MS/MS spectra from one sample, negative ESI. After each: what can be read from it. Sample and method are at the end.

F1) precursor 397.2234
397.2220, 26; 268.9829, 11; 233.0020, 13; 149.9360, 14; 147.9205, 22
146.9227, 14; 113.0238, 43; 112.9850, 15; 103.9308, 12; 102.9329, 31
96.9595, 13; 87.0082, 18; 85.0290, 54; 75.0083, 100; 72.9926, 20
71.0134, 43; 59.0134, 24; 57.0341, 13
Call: C21H33O7-; most likely C21H34O7 as [M-H]-. No structure assigned. Elutes at 561 s. CE 35.
Candidates for C21H34O7 [M-H]-, with the chance of each: CC1=CC(OC2OC(C(=O)O)C(O)C(O)C2O)C2C(C)CCC(C(C)C)C2C1: 16%; CC(C)=CCCC(C)=CCCC(C)=CCOC1OC(C(=O)O)C(O)C(O)C1O: 8%; other: 76%
Peak formulas, by exact mass: 397.2220 C21H33O7- precursor; 113.0238 C5H5O3-; 87.0082 C3H3O3-; 85.0290 C4H5O2-; 75.0083 C2H3O3-; 72.9926 C2HO3-; 71.0134 C3H3O2-; 59.0134 C2H3O2-; 57.0341 C3H5O-

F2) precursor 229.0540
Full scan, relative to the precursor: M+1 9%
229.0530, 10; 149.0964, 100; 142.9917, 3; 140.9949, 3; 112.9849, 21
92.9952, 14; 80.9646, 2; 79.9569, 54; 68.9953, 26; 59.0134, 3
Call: C10H13O4S-; most likely C10H14O4S as [M-H]-. No structure assigned. Elutes at 567 s. CE 35.
Candidates for C10H14O4S [M-H]-, with the chance of each: thymol sulfate, Cc1ccc(C(C)C)c(OS(=O)(=O)O)c1: 8%; (2-methyl-5-propan-2-ylphenyl) hydrogen sulfate, Cc1ccc(C(C)C)cc1OS(=O)(=O)O: 4%; other: 88%
Peak formulas, by exact mass: 229.0530 C10H13O4S- precursor; 149.0964 C10H13O- loss of SO3

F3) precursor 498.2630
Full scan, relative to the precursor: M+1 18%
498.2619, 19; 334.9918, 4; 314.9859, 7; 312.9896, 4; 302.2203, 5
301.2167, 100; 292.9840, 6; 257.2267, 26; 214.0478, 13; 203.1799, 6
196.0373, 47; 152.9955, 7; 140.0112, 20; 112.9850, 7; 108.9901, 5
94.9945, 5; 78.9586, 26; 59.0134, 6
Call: lysophosphatidylethanolamine; LPE 20:5; C25H42NO7P; [M-H]-. Double-bond position and branching are not determined. Elutes at 572 s. CE 35.
Peak formulas, by exact mass: 498.2619 C25H41NO7P- precursor; 257.2267 C19H29-; 214.0478 C5H13NO6P-; 203.1799 C15H23-; 196.0373 C5H11NO5P-; 152.9955 C3H6O5P-; 140.0112 C2H7NO4P-; 78.9586 O3P-; 59.0134 C2H3O2-

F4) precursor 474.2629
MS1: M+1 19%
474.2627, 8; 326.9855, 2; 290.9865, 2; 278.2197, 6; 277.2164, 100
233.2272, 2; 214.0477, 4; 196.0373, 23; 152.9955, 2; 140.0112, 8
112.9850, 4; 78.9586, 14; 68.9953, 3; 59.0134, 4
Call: LPE 18:3, C23H42NO7P, [M-H]-; lysophosphatidylethanolamine by its class-specific fragments. Elutes at 576 s. CE 35.
Peak formulas, by exact mass: 474.2627 C23H41NO7P- precursor; 277.2164 C18H29O2-; 214.0477 C5H13NO6P-; 196.0373 C5H11NO5P-; 140.0112 C2H7NO4P-; 78.9586 O3P-

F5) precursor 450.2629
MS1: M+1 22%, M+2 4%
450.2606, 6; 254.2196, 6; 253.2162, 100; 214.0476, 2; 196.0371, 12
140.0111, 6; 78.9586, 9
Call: Lipid: LPE 16:1 (C21H42NO7P, [M-H]-). Elutes at 582 s. CE 35.
Peak formulas, by exact mass: 450.2606 C21H41NO7P- precursor; 253.2162 C16H29O2-; 196.0371 C5H11NO5P-; 140.0111 C2H7NO4P-; 78.9586 O3P-

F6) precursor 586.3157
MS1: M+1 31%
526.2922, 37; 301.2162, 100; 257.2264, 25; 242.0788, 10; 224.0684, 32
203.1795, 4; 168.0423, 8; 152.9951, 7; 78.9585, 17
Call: Lipid: LPC 20:5 (C28H48NO7P, [M+HCOO]-). Elutes at 583 s. CE 35.
Peak formulas, by exact mass: 526.2922 C27H45NO7P- loss of C2H4O2; 301.2162 C20H29O2-; 257.2264 C19H29-; 242.0788 C7H17NO6P-; 224.0684 C7H15NO5P-; 203.1795 C15H23-; 168.0423 C4H11NO4P-; 152.9951 C3H6O5P-; 78.9585 O3P-

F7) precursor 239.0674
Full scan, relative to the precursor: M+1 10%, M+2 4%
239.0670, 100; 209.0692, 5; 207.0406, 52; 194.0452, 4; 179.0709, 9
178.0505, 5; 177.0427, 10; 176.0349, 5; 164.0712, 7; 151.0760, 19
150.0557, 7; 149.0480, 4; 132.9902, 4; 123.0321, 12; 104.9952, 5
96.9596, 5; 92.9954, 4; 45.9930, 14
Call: Composition C10H11N2O5-; not identified further. Elutes at 585 s. CE 35.
Peak formulas, by exact mass: 239.0670 C10H11N2O5- precursor; 207.0406 C9H7N2O4- loss of CH4O; 194.0452 C9H8NO4- loss of CH3NO; 178.0505 C9H8NO3- loss of CH3NO2; 177.0427 C9H7NO3-•; 176.0349 C9H6NO3- loss of CH5NO2; 164.0712 C9H10NO2- loss of CHNO3; 151.0760 C9H11O2- loss of CN2O3; 150.0557 C8H8NO2- loss of C2H3NO3; 123.0321 C6H5NO2-•

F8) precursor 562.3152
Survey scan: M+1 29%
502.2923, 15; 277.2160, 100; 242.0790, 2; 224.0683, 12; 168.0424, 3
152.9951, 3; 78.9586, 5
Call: Lipid: LPC 18:3 (C26H48NO7P, [M+HCOO]-). Elutes at 586 s. CE 35.
Peak formulas, by exact mass: 502.2923 C25H45NO7P- loss of C2H4O2; 277.2160 C18H29O2-; 224.0683 C7H15NO5P-; 78.9586 O3P-

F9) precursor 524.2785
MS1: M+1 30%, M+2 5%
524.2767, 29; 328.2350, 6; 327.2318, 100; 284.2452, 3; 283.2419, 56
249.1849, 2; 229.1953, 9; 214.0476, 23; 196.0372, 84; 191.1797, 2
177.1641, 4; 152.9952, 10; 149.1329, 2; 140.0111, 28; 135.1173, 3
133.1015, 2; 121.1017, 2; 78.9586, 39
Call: Fragments are those of a lysophosphatidylethanolamine. Mass fits LPE 22:6, C27H44NO7P, as [M-H]-. Double-bond position and branching are not determined. Elutes at 587 s. CE 35.
Peak formulas, by exact mass: 524.2767 C27H43NO7P- precursor; 327.2318 C22H31O2-; 283.2419 C21H31-; 229.1953 C17H25-; 214.0476 C5H13NO6P-; 196.0372 C5H11NO5P-; 152.9952 C3H6O5P-; 140.0111 C2H7NO4P-; 78.9586 O3P-

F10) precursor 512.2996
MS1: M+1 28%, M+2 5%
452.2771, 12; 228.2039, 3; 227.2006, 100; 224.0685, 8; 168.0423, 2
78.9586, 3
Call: Lipid: LPC 14:0 (C22H46NO7P, [M+HCOO]-). Elutes at 587 s. CE 35.
Peak formulas, by exact mass: 452.2771 C21H43NO7P- loss of C2H4O2; 227.2006 C14H27O2-; 224.0685 C7H15NO5P-

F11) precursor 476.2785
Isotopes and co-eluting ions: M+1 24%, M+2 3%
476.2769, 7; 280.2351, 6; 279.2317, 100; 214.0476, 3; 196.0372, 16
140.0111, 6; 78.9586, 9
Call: Level 3: LPE 18:2 | C23H44NO7P | [M-H]-. Elutes at 591 s. CE 35.
Peak formulas, by exact mass: 476.2769 C23H43NO7P- precursor; 279.2317 C18H31O2-; 196.0372 C5H11NO5P-; 140.0111 C2H7NO4P-; 78.9586 O3P-

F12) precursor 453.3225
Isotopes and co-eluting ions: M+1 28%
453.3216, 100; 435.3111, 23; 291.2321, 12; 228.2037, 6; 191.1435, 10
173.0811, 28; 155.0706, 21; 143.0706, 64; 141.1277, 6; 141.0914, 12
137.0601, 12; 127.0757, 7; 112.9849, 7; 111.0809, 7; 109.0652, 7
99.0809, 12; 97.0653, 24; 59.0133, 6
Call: C26H45O6-; most likely C26H46O6 as [M-H]-. No structure assigned. Elutes at 595 s. CE 35.
Peak formulas, by exact mass: 453.3216 C26H45O6- precursor; 291.2321 C19H31O2-; 191.1435 C13H19O-; 173.0811 C8H13O4-; 155.0706 C8H11O3-; 143.0706 C7H11O3-; 141.1277 C9H17O-; 141.0914 C8H13O2-; 137.0601 C8H9O2-; 127.0757 C7H11O2-; 111.0809 C7H11O-; 109.0652 C7H9O-; 99.0809 C6H11O-; 97.0653 C6H9O-; 59.0133 C2H3O2-

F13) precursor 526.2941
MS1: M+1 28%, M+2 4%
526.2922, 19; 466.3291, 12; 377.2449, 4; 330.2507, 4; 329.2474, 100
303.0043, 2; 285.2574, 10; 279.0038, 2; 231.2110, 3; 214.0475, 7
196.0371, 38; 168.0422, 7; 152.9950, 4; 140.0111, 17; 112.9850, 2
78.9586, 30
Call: Fragments are those of a lysophosphatidylethanolamine. Mass fits LPE 22:5, C27H46NO7P, as [M-H]-. Elutes at 598 s. CE 35.
Peak formulas, by exact mass: 526.2922 C27H45NO7P- precursor; 329.2474 C22H33O2-; 285.2574 C21H33-; 214.0475 C5H13NO6P-; 196.0371 C5H11NO5P-; 168.0422 C4H11NO4P-; 140.0111 C2H7NO4P-; 78.9586 O3P-

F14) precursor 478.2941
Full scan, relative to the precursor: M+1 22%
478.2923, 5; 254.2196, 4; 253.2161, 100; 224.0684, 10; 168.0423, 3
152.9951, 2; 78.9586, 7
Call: C23H45NO7P-; most likely C23H46NO7P as [M-H]-. No structure assigned. Likely class: Glycerophospholipids. Elutes at 599 s. CE 35.
Candidates for C23H46NO7P [M-H]-, with the chance of each: CCCCCCC=CCCCCCCCC(=O)OCC(O)COP(=O)(O)OCCN(C)C (in silico): 15%; other: 85%
Peak formulas, by exact mass: 478.2923 C23H45NO7P- precursor; 253.2161 C16H29O2-; 224.0684 C7H15NO5P-; 78.9586 O3P-

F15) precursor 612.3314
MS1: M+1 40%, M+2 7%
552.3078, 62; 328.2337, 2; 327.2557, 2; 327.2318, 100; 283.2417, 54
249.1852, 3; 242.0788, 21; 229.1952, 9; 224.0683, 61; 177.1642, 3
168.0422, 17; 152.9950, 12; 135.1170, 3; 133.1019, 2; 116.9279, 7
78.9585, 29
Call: LPC 22:6, C30H50NO7P, [M+HCOO]-; lysophosphatidylcholine by its class-specific fragments. Elutes at 602 s. CE 35.
Peak formulas, by exact mass: 552.3078 C29H47NO7P- loss of C2H4O2; 327.2318 C22H31O2-; 283.2417 C21H31-; 242.0788 C7H17NO6P-; 229.1952 C17H25-; 224.0683 C7H15NO5P-; 168.0422 C4H11NO4P-; 152.9950 C3H6O5P-; 78.9585 O3P-

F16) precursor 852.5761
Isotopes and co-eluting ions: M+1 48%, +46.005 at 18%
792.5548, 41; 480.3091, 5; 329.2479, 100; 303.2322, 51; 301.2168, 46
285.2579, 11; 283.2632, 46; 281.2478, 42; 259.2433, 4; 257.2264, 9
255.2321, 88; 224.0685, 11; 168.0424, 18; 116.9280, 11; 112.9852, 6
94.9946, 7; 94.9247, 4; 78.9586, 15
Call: [M+HCOO]- of PC 38:5, C46H82NO8P (rule-based lipid annotation). Elutes at 604 s. CE 35.
Peak formulas, by exact mass: 303.2322 C20H31O2-; 285.2579 C21H33-; 283.2632 C18H35O2-; 281.2478 C18H33O2-; 257.2264 C19H29-; 255.2321 C16H31O2-; 224.0685 C7H15NO5P-; 168.0424 C4H11NO4P-; 78.9586 O3P-

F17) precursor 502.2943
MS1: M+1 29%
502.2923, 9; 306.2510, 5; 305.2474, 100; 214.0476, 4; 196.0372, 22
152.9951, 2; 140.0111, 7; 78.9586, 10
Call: lysophosphatidylethanolamine; LPE 20:3; C25H46NO7P; [M-H]-. The chain is known only by its carbons and double bonds. Elutes at 606 s. CE 35.
Peak formulas, by exact mass: 502.2923 C25H45NO7P- precursor; 305.2474 C20H33O2-; 214.0476 C5H13NO6P-; 196.0372 C5H11NO5P-; 140.0111 C2H7NO4P-; 78.9586 O3P-

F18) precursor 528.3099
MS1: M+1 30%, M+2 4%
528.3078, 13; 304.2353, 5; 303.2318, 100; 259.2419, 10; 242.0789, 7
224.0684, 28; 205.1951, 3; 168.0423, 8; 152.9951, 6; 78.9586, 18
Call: Composition C27H47NO7P-; not identified further. Likely class: Glycerophospholipids. Elutes at 608 s. CE 35.
Peak formulas, by exact mass: 528.3078 C27H47NO7P- precursor; 303.2318 C20H31O2-; 259.2419 C19H31-; 242.0789 C7H17NO6P-; 224.0684 C7H15NO5P-; 168.0423 C4H11NO4P-; 152.9951 C3H6O5P-; 78.9586 O3P-

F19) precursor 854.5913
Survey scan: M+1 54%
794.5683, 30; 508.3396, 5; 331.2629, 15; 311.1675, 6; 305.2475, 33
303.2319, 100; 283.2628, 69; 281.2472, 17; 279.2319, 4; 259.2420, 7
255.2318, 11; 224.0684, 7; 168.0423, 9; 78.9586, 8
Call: [M+HCOO]- of PC 18:0_20:4, C46H84NO8P (rule-based lipid annotation). Double-bond positions are not determined. Elutes at 611 s. CE 35.
Peak formulas, by exact mass: 794.5683 C45H81NO8P- loss of C2H4O2; 508.3396 C25H51NO7P-; 331.2629 C22H35O2-; 305.2475 C20H33O2-; 303.2319 C20H31O2-; 283.2628 C18H35O2-; 281.2472 C18H33O2-; 259.2420 C19H31-; 255.2318 C16H31O2-; 224.0684 C7H15NO5P-; 168.0423 C4H11NO4P-; 78.9586 O3P-

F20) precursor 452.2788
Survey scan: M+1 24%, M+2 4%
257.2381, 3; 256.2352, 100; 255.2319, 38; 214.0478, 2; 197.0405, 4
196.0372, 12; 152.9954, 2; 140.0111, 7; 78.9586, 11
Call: Fragments are those of a lysophosphatidylethanolamine. Mass fits LPE 16:0, C21H44NO7P, as [M-H]-. Elutes at 612 s. CE 35.
Peak formulas, by exact mass: 255.2319 C16H31O2-; 196.0372 C5H11NO5P-; 140.0111 C2H7NO4P-; 78.9586 O3P-

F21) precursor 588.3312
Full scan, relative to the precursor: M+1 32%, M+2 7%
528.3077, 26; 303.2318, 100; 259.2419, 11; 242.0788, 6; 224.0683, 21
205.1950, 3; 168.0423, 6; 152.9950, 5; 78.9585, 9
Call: Level 3: LPC 20:4 | C28H50NO7P | [M+HCOO]-. Elutes at 613 s. CE 35.
Peak formulas, by exact mass: 528.3077 C27H47NO7P- loss of C2H4O2; 303.2318 C20H31O2-; 259.2419 C19H31-; 242.0788 C7H17NO6P-; 224.0683 C7H15NO5P-; 168.0423 C4H11NO4P-; 152.9950 C3H6O5P-; 78.9585 O3P-

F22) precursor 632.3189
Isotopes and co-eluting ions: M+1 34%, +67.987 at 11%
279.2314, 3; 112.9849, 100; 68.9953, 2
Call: Composition C28H52NNaO11P-; not identified further. Another ion of the same compound would help confirm this. Elutes at 617 s. CE 35.
Peak formulas, by exact mass: 112.9849 C2H2NaO4-

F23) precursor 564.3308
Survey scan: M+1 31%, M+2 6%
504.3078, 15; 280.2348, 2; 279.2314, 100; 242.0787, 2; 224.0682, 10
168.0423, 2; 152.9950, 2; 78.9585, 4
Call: Level 3: LPC 18:2 | C26H50NO7P | [M+HCOO]-. The chain is known only by its carbons and double bonds. Elutes at 619 s. CE 35.
Peak formulas, by exact mass: 504.3078 C25H47NO7P- loss of C2H4O2; 279.2314 C18H31O2-; 224.0682 C7H15NO5P-; 78.9585 O3P-

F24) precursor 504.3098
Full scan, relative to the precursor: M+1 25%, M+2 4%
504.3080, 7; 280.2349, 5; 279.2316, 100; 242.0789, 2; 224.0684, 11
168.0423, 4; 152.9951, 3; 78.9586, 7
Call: Composition C25H47NO7P-; not identified further. Elutes at 619 s. CE 35.
Peak formulas, by exact mass: 504.3080 C25H47NO7P- precursor; 279.2316 C18H31O2-; 224.0684 C7H15NO5P-; 78.9586 O3P-

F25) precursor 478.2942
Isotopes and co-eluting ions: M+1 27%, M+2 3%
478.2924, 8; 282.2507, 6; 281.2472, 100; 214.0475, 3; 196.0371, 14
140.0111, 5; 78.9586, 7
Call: lysophosphatidylethanolamine; LPE 18:1; C23H46NO7P; [M-H]-. Elutes at 619 s. CE 35.
Peak formulas, by exact mass: 478.2924 C23H45NO7P- precursor; 281.2472 C18H33O2-; 196.0371 C5H11NO5P-; 140.0111 C2H7NO4P-; 78.9586 O3P-

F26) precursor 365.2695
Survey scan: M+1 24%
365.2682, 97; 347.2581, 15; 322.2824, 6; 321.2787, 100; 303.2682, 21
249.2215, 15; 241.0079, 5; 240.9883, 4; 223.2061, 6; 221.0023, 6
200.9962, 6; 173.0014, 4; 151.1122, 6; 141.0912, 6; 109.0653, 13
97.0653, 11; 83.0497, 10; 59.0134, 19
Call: C22H37O4-; most likely C22H38O4 as [M-H]-. No structure assigned. Elutes at 620 s. CE 35.
Peak formulas, by exact mass: 365.2682 C22H37O4- precursor; 347.2581 C22H35O3- loss of H2O; 321.2787 C21H37O2- loss of CO2; 303.2682 C21H35O- loss of CH2O3; 249.2215 C17H29O-; 223.2061 C15H27O-; 151.1122 C10H15O-; 141.0912 C8H13O2-; 109.0653 C7H9O-; 97.0653 C6H9O-; 83.0497 C5H7O-; 59.0134 C2H3O2-

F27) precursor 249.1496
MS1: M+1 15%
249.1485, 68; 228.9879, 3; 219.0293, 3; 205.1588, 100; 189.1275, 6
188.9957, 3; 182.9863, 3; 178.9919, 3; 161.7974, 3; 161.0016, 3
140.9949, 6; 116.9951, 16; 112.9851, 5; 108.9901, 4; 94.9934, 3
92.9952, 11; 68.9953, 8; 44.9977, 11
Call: C15H21O3-; most likely C15H22O3 as [M-H]-. No structure assigned. Elutes at 623 s. CE 35.
Peak formulas, by exact mass: 249.1485 C15H21O3- precursor; 205.1588 C14H21O- loss of CO2; 189.1275 C13H17O- loss of C2H4O2; 44.9977 CHO2-

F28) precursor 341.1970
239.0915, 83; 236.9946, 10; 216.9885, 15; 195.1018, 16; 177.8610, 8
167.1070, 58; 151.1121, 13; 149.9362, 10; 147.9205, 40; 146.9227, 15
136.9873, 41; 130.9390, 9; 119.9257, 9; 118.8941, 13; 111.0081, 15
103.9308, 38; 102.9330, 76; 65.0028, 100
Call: C18H29O6-; most likely C18H30O6 as [M-H]-. No structure assigned. Elutes at 623 s. CE 35.
Candidates for C18H30O6 [M-H]-, with the chance of each: CCCCCCOC(=O)C=C(CC(=O)OCCCCCC)C(=O)O (in silico): 7%; 4-O-(2-hexoxy-2-oxoethyl) 1-O-hexyl (E)-but-2-enedioate, CCCCCCOC(=O)C=CC(=O)OCC(=O)OCCCCCC: 3%; other: 90%
Peak formulas, by exact mass: 239.0915 C12H15O5-; 195.1018 C11H15O3-; 167.1070 C10H15O2-; 151.1121 C10H15O-; 111.0081 C5H3O3-; 65.0028 C4HO-

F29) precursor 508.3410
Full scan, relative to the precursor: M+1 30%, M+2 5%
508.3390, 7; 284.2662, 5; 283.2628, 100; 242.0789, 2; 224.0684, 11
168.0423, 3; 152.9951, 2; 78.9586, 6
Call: Composition C25H51NO7P-; not identified further. Elutes at 628 s. CE 35.
Peak formulas, by exact mass: 508.3390 C25H51NO7P- precursor; 283.2628 C18H35O2-; 224.0684 C7H15NO5P-; 78.9586 O3P-

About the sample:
Source: Homo sapiens
MS platform: Thermo Orbitrap Fusion Lumos Tribrid
Sample metadata: clinical group: leukemia, long-term responder to CD19 CAR T therapy; material: bone marrow serum; treatment: CD19 CAR T cell therapy; method: reversed-phase negative; time: day 28 after CAR T infusion; sample source: Bone marrow serum
Title: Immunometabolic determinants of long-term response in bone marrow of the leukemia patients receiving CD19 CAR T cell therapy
